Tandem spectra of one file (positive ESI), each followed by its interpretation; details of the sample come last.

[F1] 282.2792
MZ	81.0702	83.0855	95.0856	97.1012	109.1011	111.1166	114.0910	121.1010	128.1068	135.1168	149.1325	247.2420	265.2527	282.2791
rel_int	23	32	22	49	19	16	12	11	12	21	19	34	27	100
label	C6H9+	C6H11+	C7H11+	C7H13+	C8H13+	C8H15+	C6H12NO+	C9H13+	C7H14NO+	C10H15+	C11H17+	C18H31+ loss of H2O + NH3	C18H33O+ loss of NH3	C18H36NO+ precursor
Level 3: C18H35NO | [M+H]+ | FA 18:1 amide or isomer. RT 407 s.

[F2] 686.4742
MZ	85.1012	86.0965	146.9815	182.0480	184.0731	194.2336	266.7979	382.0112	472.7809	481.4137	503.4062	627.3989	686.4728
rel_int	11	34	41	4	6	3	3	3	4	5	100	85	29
label	C6H13+	C5H12N+	C2H5NaO4P+	-	-	-	-	-	-	-	C30H56NaO4+	C32H61NaO8P+ loss of C3H9N	C35H70NNaO8P+ precursor
Likely formula C35H70NO8P ([M+Na]+, ion C35H70NNaO8P+). RT 424 s.

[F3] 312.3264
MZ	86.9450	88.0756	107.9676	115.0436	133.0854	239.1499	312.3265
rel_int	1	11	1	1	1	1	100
label	-	C4H10NO+	-	-	-	-	C20H42NO+ precursor
Ion formula C20H42NO+; adduct and structure open. RT 506 s.
Ranked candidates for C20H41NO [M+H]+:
  4-hexadecylmorpholine, CCCCCCCCCCCCCCCCN1CCOCC1 0.14
  other 0.86

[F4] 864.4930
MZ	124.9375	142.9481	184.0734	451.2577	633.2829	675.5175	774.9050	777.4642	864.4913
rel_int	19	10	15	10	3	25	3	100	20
Not annotated. RT 529 s.

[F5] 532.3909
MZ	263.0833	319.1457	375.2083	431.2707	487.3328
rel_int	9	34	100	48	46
label	C14H16O3P+	C18H24O3P+	C22H32O3P+	C26H40O3P+	C30H48O3P+ loss of C2H7N
Ion formula C32H55NO3P+; adduct and structure open. RT 566 s.

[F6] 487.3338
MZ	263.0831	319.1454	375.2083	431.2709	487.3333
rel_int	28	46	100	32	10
label	C14H16O3P+	C18H24O3P+	C22H32O3P+	C26H40O3P+ loss of C4H8	C30H48O3P+ precursor
Likely formula C30H47O3P ([M+H]+, ion C30H48O3P+). RT 566 s.
Ranked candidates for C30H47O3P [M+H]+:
  CCP(=O)(Oc1ccc(C(C)(C)C)cc1C(C)(C)C)Oc1ccc(C(C)(C)C)cc1C(C)(C)C (in silico) 0.08
  bis(2,4-ditert-butyl-6-methylphenyl) hydrogen phosphite, Cc1cc(C(C)(C)C)cc(C(C)(C)C)c1OP(O)Oc1c(C)cc(C(C)(C)C)cc1C(C)(C)C 0.06
  bis(2,4-ditert-butylphenyl) ethyl phosphite, CCOP(Oc1ccc(C(C)(C)C)cc1C(C)(C)C)Oc1ccc(C(C)(C)C)cc1C(C)(C)C 0.04
  bis(2,6-ditert-butyl-4-methylphenyl) hydrogen phosphite, Cc1cc(C(C)(C)C)c(OP(O)Oc2c(C(C)(C)C)cc(C)cc2C(C)(C)C)c(C(C)(C)C)c1 0.04
  other 0.78

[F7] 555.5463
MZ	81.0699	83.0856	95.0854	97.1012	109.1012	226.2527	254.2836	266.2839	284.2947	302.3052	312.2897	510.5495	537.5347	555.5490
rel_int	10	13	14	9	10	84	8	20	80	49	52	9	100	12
label	C6H9+	C6H11+	C7H11+	C7H13+	C8H13+	C15H32N+	C17H36N+	C18H36N+	C18H38NO+	C18H40NO2+	C19H38NO2+	-	C34H69N2O2+ loss of H2O	C34H71N2O3+ precursor
Likely formula C34H70N2O3 ([M+H]+, ion C34H71N2O3+). RT 571 s.

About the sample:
Organism or sample type: Tunicata
Mass spectrometer: 6545 Q-TOF LC/MS
Study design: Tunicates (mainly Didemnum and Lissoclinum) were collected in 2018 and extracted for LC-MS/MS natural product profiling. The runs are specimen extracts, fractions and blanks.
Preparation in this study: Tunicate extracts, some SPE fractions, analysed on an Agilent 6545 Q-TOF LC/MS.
Material: tunicate
Method: Agilent 6545 Q-TOF LC/MS
Dataset: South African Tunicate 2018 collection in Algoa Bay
